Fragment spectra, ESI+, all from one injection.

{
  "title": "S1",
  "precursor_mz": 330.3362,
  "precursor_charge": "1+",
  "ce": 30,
  "data": [[330.3364, 100.0, "precursor"], [316.0568, 1.4], [315.0499, 2.0], [313.3293, 2.4], [312.3263, 3.8, "C20H42NO+"], [270.0520, 0.6], [106.0861, 4.6], [102.0913, 1.1], [88.0757, 4.6], [85.1011, 0.5, "C6H13+"], [71.0856, 0.9, "C5H11+"], [70.0651, 1.5], [57.0698, 1.8, "C4H9+"]]
}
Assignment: Composition C20H44NO2+; not identified further. Confidence 1.00. Retention time: 4.2 min.

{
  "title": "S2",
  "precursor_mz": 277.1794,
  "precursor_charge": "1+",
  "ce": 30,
  "data": [[277.1806, 14.0, "precursor"], [259.2053, 18.0], [231.1738, 10.4, "C16H23O+"], [161.1327, 9.9, "C12H17+"], [149.1324, 25.6, "C11H17+"], [147.1169, 20.9, "C11H15+"], [137.0596, 100.0, "C8H9O2+"], [135.1168, 51.0, "C10H15+"], [133.1011, 19.6, "C10H13+"], [121.1011, 42.8, "C9H13+"], [119.0853, 13.4, "C9H11+"], [111.0440, 13.6, "C6H7O2+"], [109.1011, 14.9, "C8H13+"], [107.0854, 33.6, "C8H11+"], [105.0698, 11.0, "C8H9+"], [95.0854, 28.9, "C7H11+"], [93.0698, 38.8, "C7H9+"], [83.0855, 13.7, "C6H11+"], [81.0698, 34.1, "C6H9+"], [79.0541, 18.4, "C6H7+"], [69.0699, 14.8, "C5H9+"], [67.0542, 20.1, "C5H7+"]]
}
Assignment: Composition C17H25O3+; not identified further. Confidence 1.00. Retention time: 4.2 min.
Candidates for C17H24O3 [M+H]+, with the chance of each: shogaol, CCCCCC=CC(=O)CCc1ccc(O)c(OC)c1 0.31 | other 0.69

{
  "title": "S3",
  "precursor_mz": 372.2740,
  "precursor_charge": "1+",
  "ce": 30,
  "data": [[313.1781, 30.2], [273.1869, 28.7], [193.1222, 62.3, "C12H17O2+"], [159.1170, 36.2, "C12H15+"], [147.1163, 30.2, "C11H15+"], [133.1008, 28.8, "C10H13+"], [121.1011, 53.2, "C9H13+"], [119.0855, 30.1, "C9H11+"], [115.0754, 36.3, "C6H11O2+"], [109.1014, 29.1, "C8H13+"], [109.0646, 47.6, "C7H9O+"], [107.0857, 41.7, "C8H11+"], [105.0695, 37.7, "C8H9+"], [97.0647, 58.8, "C6H9O+"], [95.0853, 43.8, "C7H11+"], [93.0697, 60.9, "C7H9+"], [86.0963, 31.0], [83.0856, 31.8, "C6H11+"], [81.0698, 100.0, "C6H9+"], [81.0334, 33.2, "C5H5O+"], [69.0699, 60.4, "C5H9+"], [67.0542, 28.5, "C5H7+"]]
}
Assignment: Composition C20H38NO5+; not identified further. Confidence 0.99. Retention time: 4.2 min.

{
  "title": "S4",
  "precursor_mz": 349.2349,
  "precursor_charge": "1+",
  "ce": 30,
  "data": [[349.2359, 100.0, "precursor"], [303.1571, 1.9], [291.1959, 2.9], [275.2017, 2.7, "C18H27O2+"], [273.1832, 2.2, "C16H26NaO2+"], [221.1146, 5.1, "C11H18NaO3+"], [219.1744, 8.8, "C15H23O+"], [205.1200, 3.2, "C11H18NaO2+"], [133.1009, 2.6, "C10H13+"], [131.0855, 2.0, "C10H11+"], [125.0960, 2.0, "C8H13O+"], [119.0855, 3.6, "C9H11+"], [109.1013, 2.0, "C8H13+"], [107.0855, 2.6, "C8H11+"], [105.0700, 2.6, "C8H9+"], [95.0855, 2.7, "C7H11+"], [93.0699, 2.4, "C7H9+"], [81.0696, 3.4, "C6H9+"], [79.0543, 1.9, "C6H7+"], [69.0698, 2.2, "C5H9+"], [67.0542, 2.2, "C5H7+"], [57.0334, 3.1, "C3H5O+"]]
}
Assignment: Composition C19H34NaO4+; not identified further. Another ion of the same compound would help confirm this. Confidence 0.93. Retention time: 4.3 min.

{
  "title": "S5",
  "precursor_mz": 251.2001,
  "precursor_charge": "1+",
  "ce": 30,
  "data": [[251.2006, 68.2, "precursor"], [233.1900, 18.7, "C16H25O+"], [215.1800, 8.4, "C16H23+"], [205.1588, 14.8, "C14H21O+"], [187.1483, 20.9, "C14H19+"], [163.1480, 9.2, "C12H19+"], [145.1010, 9.0], [135.1165, 10.8, "C10H15+"], [133.1010, 10.0, "C10H13+"], [131.0853, 8.3, "C10H11+"], [123.1167, 13.7, "C9H15+"], [121.1011, 27.7, "C9H13+"], [119.0856, 8.1, "C9H11+"], [109.1011, 54.3, "C8H13+"], [107.0855, 21.4, "C8H11+"], [95.0854, 100.0, "C7H11+"], [93.0698, 19.4, "C7H9+"], [83.0854, 14.2, "C6H11+"], [81.0698, 67.7, "C6H9+"], [79.0541, 9.4, "C6H7+"], [69.0698, 10.6, "C5H9+"], [67.0542, 30.9, "C5H7+"]]
}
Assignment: Composition C16H27O2+; not identified further. Likely class: Fatty Acyls. Confidence 1.00. Retention time: 4.3 min.

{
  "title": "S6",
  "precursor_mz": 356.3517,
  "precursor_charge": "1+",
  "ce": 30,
  "data": [[356.3520, 100.0, "precursor"], [338.3419, 3.2, "C22H44NO+"], [106.0862, 2.6, "C4H12NO2+"], [102.0915, 0.5, "C5H12NO+"], [88.0756, 2.7, "C4H10NO+"], [83.0855, 0.7, "C6H11+"], [70.0651, 1.0, "C4H8N+"], [69.0698, 0.7, "C5H9+"]]
}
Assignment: Composition C22H46NO2+; not identified further. Confidence 1.00. Retention time: 4.3 min.

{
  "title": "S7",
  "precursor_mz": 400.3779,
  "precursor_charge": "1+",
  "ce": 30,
  "data": [[400.3781, 100.0, "precursor"], [382.3687, 1.9, "C24H48NO2+"], [339.3455, 2.6], [338.3415, 23.1, "C22H44NO+"], [102.0912, 1.5, "C5H12NO+"], [88.0756, 6.2, "C4H10NO+"]]
}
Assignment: Ion C24H50NO3+, likely [M+H]+ of C24H49NO3; structure open. Confidence 0.90. Retention time: 4.3 min.
Candidates for C24H49NO3 [M+H]+, with the chance of each: CCCCCCCCC=CCCCCCCCCN(CCO)CCOCCO 0.46 | other 0.54

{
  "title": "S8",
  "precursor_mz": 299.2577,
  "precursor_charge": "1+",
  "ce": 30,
  "data": [[282.2792, 54.9], [263.2368, 29.0, "C18H31O+"], [245.2264, 33.7, "C18H29+"], [235.2057, 28.3, "C16H27O+"], [217.1948, 39.5, "C16H25+"], [161.1325, 22.1, "C12H17+"], [147.1169, 30.5, "C11H15+"], [135.1169, 39.3, "C10H15+"], [133.1011, 27.3, "C10H13+"], [123.1167, 24.0, "C9H15+"], [121.1011, 37.0, "C9H13+"], [111.1168, 46.6, "C8H15+"], [109.1011, 42.6, "C8H13+"], [97.1011, 89.3, "C7H13+"], [95.0854, 63.9, "C7H11+"], [83.0855, 90.7, "C6H11+"], [81.0698, 59.8, "C6H9+"], [69.0699, 100.0, "C5H9+"], [67.0542, 25.8, "C5H7+"], [60.0443, 27.7], [57.0699, 30.3, "C4H9+"], [55.0543, 33.0, "C4H7+"]]
}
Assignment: Composition C18H35O3+; not identified further. Confidence 1.00. Retention time: 4.3 min.

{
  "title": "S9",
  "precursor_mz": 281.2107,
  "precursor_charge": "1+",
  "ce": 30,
  "data": [[263.2363, 50.5], [245.2261, 63.8], [235.1697, 36.8, "C15H23O2+"], [189.1639, 30.2, "C14H21+"], [147.1168, 40.3, "C11H15+"], [135.1167, 47.4, "C10H15+"], [133.1011, 49.2, "C10H13+"], [123.1169, 37.9, "C9H15+"], [121.1011, 86.8, "C9H13+"], [119.0854, 37.3, "C9H11+"], [111.1166, 39.4, "C8H15+"], [109.1010, 63.2, "C8H13+"], [107.0855, 45.0, "C8H11+"], [97.1010, 86.3, "C7H13+"], [95.0854, 98.7, "C7H11+"], [93.0697, 50.3, "C7H9+"], [83.0855, 92.1, "C6H11+"], [81.0698, 100.0, "C6H9+"], [69.0698, 96.9, "C5H9+"], [67.0542, 54.6, "C5H7+"], [57.0699, 34.6, "C4H9+"], [55.0543, 37.6, "C4H7+"]]
}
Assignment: Composition C17H29O3+; not identified further. Confidence 0.95. Retention time: 4.3 min.

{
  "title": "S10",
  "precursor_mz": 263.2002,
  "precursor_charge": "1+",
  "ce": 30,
  "data": [[263.2005, 67.0, "precursor"], [245.2262, 98.6], [217.1588, 28.6, "C15H21O+"], [199.1481, 26.2, "C15H19+"], [189.1638, 27.7, "C14H21+"], [175.1481, 32.9, "C13H19+"], [161.1326, 24.2, "C12H17+"], [149.1324, 22.8, "C11H17+"], [147.1168, 25.3, "C11H15+"], [135.1167, 37.3, "C10H15+"], [133.1011, 60.8, "C10H13+"], [123.1168, 28.8, "C9H15+"], [121.1010, 100.0, "C9H13+"], [119.0855, 45.4, "C9H11+"], [109.1010, 58.2, "C8H13+"], [107.0855, 43.5, "C8H11+"], [95.0854, 87.4, "C7H11+"], [93.0698, 66.2, "C7H9+"], [91.0542, 22.9, "C7H7+"], [81.0698, 81.0, "C6H9+"], [79.0542, 27.6, "C6H7+"], [67.0542, 55.3, "C5H7+"]]
}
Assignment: Composition C17H27O2+; not identified further. Likely class: Fatty Acyls. Confidence 1.00. Retention time: 4.3 min.

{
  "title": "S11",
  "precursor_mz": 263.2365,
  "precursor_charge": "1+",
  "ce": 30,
  "data": [[263.2373, 100.0, "precursor"], [245.2261, 59.4, "C18H29+"], [217.1589, 13.2], [199.1481, 11.4], [189.1637, 14.4, "C14H21+"], [175.1480, 17.5, "C13H19+"], [161.1324, 14.6, "C12H17+"], [149.1325, 12.6, "C11H17+"], [147.1168, 13.1, "C11H15+"], [135.1168, 20.4, "C10H15+"], [133.1011, 27.5, "C10H13+"], [123.1167, 15.9, "C9H15+"], [121.1011, 52.9, "C9H13+"], [119.0854, 24.4, "C9H11+"], [109.1011, 31.8, "C8H13+"], [107.0854, 22.3, "C8H11+"], [95.0854, 48.0, "C7H11+"], [93.0698, 34.1, "C7H9+"], [91.0541, 13.0, "C7H7+"], [81.0698, 44.6, "C6H9+"], [79.0541, 13.9, "C6H7+"], [67.0542, 27.0, "C5H7+"]]
}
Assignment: Composition C18H31O+; not identified further. Likely class: Fatty Acyls. Confidence 1.00. Retention time: 4.3 min.

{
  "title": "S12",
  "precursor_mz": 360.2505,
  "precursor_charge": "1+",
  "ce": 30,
  "data": [[360.2492, 100.0, "precursor"], [342.3005, 1.2], [342.2071, 0.5], [341.2076, 0.9], [324.2910, 2.3], [249.1466, 0.6, "C13H22NaO3+"], [133.1014, 0.6, "C10H13+"], [121.1011, 0.7, "C9H13+"], [119.0851, 0.5, "C9H11+"], [109.1015, 0.6, "C8H13+"], [107.0854, 0.6, "C8H11+"], [95.0855, 1.2, "C7H11+"], [81.0699, 0.6, "C6H9+"], [62.0600, 3.3, "C2H8NO+"]]
}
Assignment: Composition C20H35NNaO3+; not identified further. Another ion of the same compound would help confirm this. Confidence 0.97. Retention time: 4.3 min.

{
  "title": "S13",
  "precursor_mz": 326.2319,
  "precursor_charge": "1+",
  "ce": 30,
  "data": [[280.2341, 38.8], [279.2317, 63.4], [261.2211, 23.7], [149.1325, 38.9, "C11H17+"], [135.1167, 20.6, "C10H15+"], [133.1011, 45.4, "C10H13+"], [123.1166, 25.4, "C9H15+"], [121.1012, 35.5, "C9H13+"], [113.0960, 55.0, "C7H13O+"], [109.1011, 46.9, "C8H13+"], [107.0856, 32.4, "C8H11+"], [97.1011, 23.8, "C7H13+"], [95.0855, 70.4, "C7H11+"], [93.0700, 31.3, "C7H9+"], [86.0965, 27.2, "C5H12N+"], [85.1011, 57.9, "C6H13+"], [83.0856, 29.6, "C6H11+"], [81.0698, 77.8, "C6H9+"], [74.0601, 100.0, "C3H8NO+"], [71.0856, 26.5, "C5H11+"], [69.0699, 30.7, "C5H9+"], [67.0542, 53.9, "C5H7+"]]
}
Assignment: Composition C18H32NO4+; not identified further. Confidence 0.98. Retention time: 4.3 min.

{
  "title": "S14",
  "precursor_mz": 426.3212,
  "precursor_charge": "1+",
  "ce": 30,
  "data": [[426.3206, 11.7, "precursor"], [329.2515, 9.6], [328.2482, 100.0, "C18H34NO4+"], [310.2379, 18.8, "C18H32NO3+"], [231.2106, 8.6, "C17H27+"], [229.1950, 10.3, "C17H25+"], [215.1814, 8.7], [214.1802, 66.7, "C12H24NO2+"], [149.1326, 7.2, "C11H17+"], [147.1170, 4.4, "C11H15+"], [135.1169, 8.1, "C10H15+"], [133.1010, 4.4, "C10H13+"], [132.1019, 20.1, "C6H14NO2+"], [123.1168, 6.7, "C9H15+"], [121.1013, 6.6, "C9H13+"], [116.1070, 20.6, "C6H14NO+"], [109.1011, 12.7, "C8H13+"], [107.0854, 6.4, "C8H11+"], [95.0855, 9.5, "C7H11+"], [86.0964, 30.5, "C5H12N+"], [86.0600, 13.1, "C4H8NO+"], [81.0699, 6.8, "C6H9+"]]
}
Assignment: Best ion formula, uncertain: C24H44NO5+. Confidence 0.70. Retention time: 4.3 min.

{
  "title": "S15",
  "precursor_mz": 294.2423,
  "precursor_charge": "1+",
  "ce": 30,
  "data": [[277.2160, 100.0, "C18H29O2+"], [275.2007, 21.9], [179.1431, 45.0, "C12H19O+"], [161.1322, 20.1, "C12H17+"], [151.1117, 21.1, "C10H15O+"], [147.1173, 16.4, "C11H15+"], [139.1119, 17.8, "C9H15O+"], [135.1168, 24.1, "C10H15+"], [133.1012, 27.2, "C10H13+"], [121.1012, 31.3, "C9H13+"], [109.1012, 22.9, "C8H13+"], [107.0856, 30.5, "C8H11+"], [99.0804, 36.8, "C6H11O+"], [95.0855, 42.5, "C7H11+"], [93.0698, 38.1, "C7H9+"], [91.0542, 15.7, "C7H7+"], [83.0854, 19.3, "C6H11+"], [81.0698, 55.9, "C6H9+"], [79.0542, 18.6, "C6H7+"], [71.0855, 40.7, "C5H11+"], [69.0699, 20.7, "C5H9+"], [67.0542, 31.5, "C5H7+"]]
}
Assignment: Composition C18H32NO2+; not identified further. Possibly formed in the source. Confidence 1.00. Retention time: 4.3 min.

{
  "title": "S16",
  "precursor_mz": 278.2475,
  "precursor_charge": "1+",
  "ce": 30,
  "data": [[278.2488, 28.8, "precursor"], [261.2213, 68.5, "C18H29O+"], [243.2112, 36.3, "C18H27+"], [163.1481, 25.3, "C12H19+"], [161.1326, 17.3, "C12H17+"], [149.1325, 37.8, "C11H17+"], [147.1169, 25.0, "C11H15+"], [137.1327, 20.7, "C10H17+"], [135.1168, 52.8, "C10H15+"], [133.1011, 22.7, "C10H13+"], [123.1168, 31.3, "C9H15+"], [121.1012, 47.8, "C9H13+"], [109.1012, 57.7, "C8H13+"], [107.0855, 43.6, "C8H11+"], [99.0804, 18.2, "C6H11O+"], [95.0855, 95.1, "C7H11+"], [93.0699, 48.6, "C7H9+"], [81.0698, 100.0, "C6H9+"], [79.0543, 27.3, "C6H7+"], [71.0855, 18.5, "C5H11+"], [69.0699, 24.2, "C5H9+"], [67.0542, 60.3, "C5H7+"]]
}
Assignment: Composition C18H32NO+; not identified further. Confidence 0.98. Retention time: 4.3 min.

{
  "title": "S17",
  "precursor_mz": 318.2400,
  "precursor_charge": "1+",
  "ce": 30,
  "data": [[318.2407, 100.0, "precursor"], [300.2887, 14.3], [299.2768, 5.4], [282.2791, 13.3], [281.2676, 5.7], [273.1848, 12.7], [256.2637, 11.8], [147.0807, 4.9, "C10H11O+"], [145.1014, 4.3, "C11H13+"], [135.0804, 6.6, "C9H11O+"], [131.0853, 3.6, "C10H11+"], [119.0856, 4.0, "C9H11+"], [109.0648, 4.5, "C7H9O+"], [107.0855, 3.4, "C8H11+"], [95.0854, 5.9, "C7H11+"], [95.0492, 6.3, "C6H7O+"], [93.0694, 4.0, "C7H9+"], [83.0856, 3.4, "C6H11+"], [81.0698, 7.4, "C6H9+"], [67.0543, 3.8, "C5H7+"], [61.0476, 5.2], [60.0444, 76.3, "C2H6NO+"]]
}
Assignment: Composition C18H33NNaO2+; not identified further. Another ion of the same compound would help confirm this. Confidence 0.98. Retention time: 4.4 min.

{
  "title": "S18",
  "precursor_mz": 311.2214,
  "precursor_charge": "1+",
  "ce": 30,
  "data": [[294.2140, 7.7], [293.2112, 100.0, "C18H29O3+"], [279.2316, 7.7], [275.2007, 7.4, "C18H27O2+"], [125.0961, 7.1, "C8H13O+"], [121.1013, 4.0, "C9H13+"], [109.1011, 7.4, "C8H13+"], [107.0854, 4.8, "C8H11+"], [99.0805, 6.1, "C6H11O+"], [97.1012, 7.2, "C7H13+"], [95.0855, 10.0, "C7H11+"], [83.0856, 4.6, "C6H11+"], [81.0699, 10.6, "C6H9+"], [71.0855, 7.5, "C5H11+"], [67.0542, 5.7, "C5H7+"]]
}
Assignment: Composition C18H31O4+; not identified further. Confidence 1.00. Retention time: 4.4 min.

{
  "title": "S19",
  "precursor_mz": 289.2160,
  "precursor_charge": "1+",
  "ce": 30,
  "data": [[289.2159, 100.0, "precursor"], [257.1902, 14.6, "C18H25O+"], [239.1793, 7.3, "C18H23+"], [173.1327, 8.0, "C13H17+"], [161.1326, 9.8, "C12H17+"], [159.1169, 14.7, "C12H15+"], [147.1169, 21.9, "C11H15+"], [145.1013, 13.6, "C11H13+"], [133.1012, 20.5, "C10H13+"], [131.0856, 6.9, "C10H11+"], [119.0855, 20.2, "C9H11+"], [107.0854, 5.7, "C8H11+"], [105.0699, 14.4, "C8H9+"], [95.0855, 8.7, "C7H11+"], [93.0698, 8.0, "C7H9+"], [91.0542, 8.5, "C7H7+"], [83.0856, 6.7, "C6H11+"], [81.0699, 12.1, "C6H9+"], [79.0542, 5.9, "C6H7+"], [69.0699, 9.1, "C5H9+"], [67.0542, 9.4, "C5H7+"], [55.0543, 6.8, "C4H7+"]]
}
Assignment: Composition C19H29O2+; not identified further. Confidence 1.00. Retention time: 4.4 min.

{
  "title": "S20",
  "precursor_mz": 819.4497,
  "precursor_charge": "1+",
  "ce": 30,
  "data": [[819.4489, 100.0, "precursor"], [481.3641, 1.6, "C30H50NaO3+"], [379.0849, 1.4, "C12H20NaO12+"], [362.0772, 1.2], [361.0741, 20.8, "C12H18NaO11+"], [343.0633, 5.1, "C12H16NaO10+"], [299.0737, 3.7, "C11H16NaO8+"], [281.0633, 1.7, "C11H14NaO7+"], [269.0631, 4.5, "C10H14NaO7+"], [185.0419, 1.1, "C6H10NaO5+"], [91.0524, 4.5]]
}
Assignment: Ion C42H68NaO14+, likely [M+Na]+ of C42H68O14; structure open. Likely class: Prenol lipids. Confidence 0.95. Retention time: 4.4 min.
Candidates for C42H68O14 [M+Na]+, with the chance of each: Soyasaponin III, CC1(C)CC(O)C2(C)CCC3(C)C(=CCC4C5(C)CCC(OC6OC(C(=O)O)C(O)C(O)C6OC6OC(CO)C(O)C(O)C6O)C(C)(CO)C5CCC43C)C2C1 0.47 | CC1(C)CCC2(CO)C(O)CC3(C)C(=CCC4C5(C)CCC(OC6OC(C(=O)O)C(O)C(O)C6OC6OC(CO)C(O)C(O)C6O)C(C)(C)C5CCC43C)C2C1 0.05 | CC1(C)CCC2(C(=O)O)CCC3(C)C(CCC4C5(C)CCCC(C)(OC6OC(C(=O)O)C(O)C(O)C6OC6OC(CO)C(O)C(O)C6O)C5CCC43C)C2(C)C1 0.04 | other 0.44

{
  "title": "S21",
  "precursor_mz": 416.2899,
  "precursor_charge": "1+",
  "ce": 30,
  "data": [[416.2912, 61.7, "precursor"], [370.2854, 8.0, "C23H36N3O+"], [156.0768, 100.0, "C6H10N3O2+"], [110.0712, 98.0, "C5H8N3+"]]
}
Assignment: Ion C24H38N3O3+, likely [M+H]+ of C24H37N3O3; structure open. Likely class: Carboxylic acids and derivatives. Confidence 0.98. Retention time: 4.4 min.

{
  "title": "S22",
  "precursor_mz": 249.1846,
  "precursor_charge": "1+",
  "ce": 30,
  "data": [[249.1851, 100.0, "precursor"], [217.1593, 4.7, "C15H21O+"], [199.1478, 4.2, "C15H19+"], [194.1257, 2.9], [193.1224, 42.0, "C12H17O2+"], [189.1637, 3.5, "C14H21+"], [175.1484, 4.5, "C13H19+"], [137.0597, 5.9, "C8H9O2+"], [135.1169, 7.2, "C10H15+"], [133.1013, 8.6, "C10H13+"], [121.1012, 20.3, "C9H13+"], [119.0856, 7.7, "C9H11+"], [109.1012, 5.1, "C8H13+"], [107.0855, 9.4, "C8H11+"], [95.0856, 7.3, "C7H11+"], [93.0699, 16.6, "C7H9+"], [91.0541, 5.0, "C7H7+"], [81.0699, 7.8, "C6H9+"], [79.0542, 7.6, "C6H7+"], [69.0700, 3.3, "C5H9+"], [67.0543, 5.1, "C5H7+"], [57.0699, 12.7, "C4H9+"]]
}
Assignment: Composition C16H25O2+; not identified further. Confidence 1.00. Retention time: 4.4 min.

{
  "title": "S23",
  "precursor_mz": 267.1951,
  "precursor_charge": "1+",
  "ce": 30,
  "data": [[235.1693, 100.0, "C15H23O2+"], [199.1481, 19.3, "C15H19+"], [189.1636, 20.6, "C14H21+"], [133.1012, 35.5, "C10H13+"], [131.0856, 21.0, "C10H11+"], [123.1166, 26.3, "C9H15+"], [121.1011, 50.3, "C9H13+"], [119.0855, 28.4, "C9H11+"], [109.1012, 44.7, "C8H13+"], [109.0647, 66.6, "C7H9O+"], [107.0854, 43.4, "C8H11+"], [97.1010, 25.3, "C7H13+"], [95.0855, 63.1, "C7H11+"], [93.0697, 42.0, "C7H9+"], [91.0541, 23.0, "C7H7+"], [83.0856, 36.1, "C6H11+"], [81.0699, 76.4, "C6H9+"], [79.0542, 26.1, "C6H7+"], [69.0699, 39.2, "C5H9+"], [69.0335, 19.9, "C4H5O+"], [67.0542, 35.5, "C5H7+"], [57.0335, 24.1, "C3H5O+"]]
}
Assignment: Composition C16H27O3+; not identified further. Confidence 0.99. Retention time: 4.4 min.

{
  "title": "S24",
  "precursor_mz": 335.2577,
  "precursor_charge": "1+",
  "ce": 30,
  "data": [[335.2593, 74.9, "precursor"], [275.2006, 38.8, "C18H27O2+"], [259.2056, 100.0, "C18H27O+"], [241.1951, 29.2, "C18H25+"], [219.1743, 37.2, "C15H23O+"], [175.1481, 16.5, "C13H19+"], [161.1325, 32.4, "C12H17+"], [159.1168, 18.0, "C12H15+"], [149.1324, 23.8, "C11H17+"], [147.1169, 39.0, "C11H15+"], [145.1012, 20.2, "C11H13+"], [135.1168, 37.2, "C10H15+"], [133.1012, 35.5, "C10H13+"], [121.1011, 29.4, "C9H13+"], [119.0855, 27.5, "C9H11+"], [109.1011, 16.5, "C8H13+"], [107.0855, 24.8, "C8H11+"], [105.0699, 18.3, "C8H9+"], [95.0855, 25.8, "C7H11+"], [93.0698, 30.6, "C7H9+"], [81.0698, 30.9, "C6H9+"], [67.0542, 17.8, "C5H7+"]]
}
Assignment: Composition C21H35O3+; not identified further. Confidence 1.00. Retention time: 4.4 min.

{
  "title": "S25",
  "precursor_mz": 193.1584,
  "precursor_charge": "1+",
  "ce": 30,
  "data": [[193.1584, 100.0, "precursor"], [175.1481, 42.6, "C13H19+"], [175.1119, 6.5], [149.1325, 8.5, "C11H17+"], [147.1169, 9.1, "C11H15+"], [137.0959, 10.3, "C9H13O+"], [135.1168, 23.3, "C10H15+"], [133.1012, 24.0, "C10H13+"], [123.1168, 13.8, "C9H15+"], [121.1012, 6.6, "C9H13+"], [119.0855, 17.6, "C9H11+"], [109.1011, 9.1, "C8H13+"], [109.0648, 34.2, "C7H9O+"], [107.0855, 15.4, "C8H11+"], [105.0699, 6.4, "C8H9+"], [97.1011, 6.6, "C7H13+"], [95.0855, 11.7, "C7H11+"], [95.0491, 9.8, "C6H7O+"], [93.0698, 12.9, "C7H9+"], [81.0698, 9.1, "C6H9+"], [71.0491, 7.3, "C4H7O+"], [69.0699, 9.9, "C5H9+"]]
}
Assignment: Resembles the [M+H-2H2O]+ spectrum of 12-Hydroxy lauric acid (O=C(O)CCCCCCCCCCCO, m/z 181.1587); the precursor differs by +C. That gives C13H21O+. The link is tentative. Retention time: 4.4 min.

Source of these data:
Source: Medicago sativa (alfalfa silage)
Mass spectrometer: Thermo Orbitrap Exploris 120
Treatment: no inoculation (water spray control)
Method: positive mode
Material: alfalfa silage
This injection: factor: No inoculation; sample source: CK Silage; chromatography: Reversed phase; Phenomenex Kinetex HILIC (50 x 2.1 mm, 2.6 μm)
Data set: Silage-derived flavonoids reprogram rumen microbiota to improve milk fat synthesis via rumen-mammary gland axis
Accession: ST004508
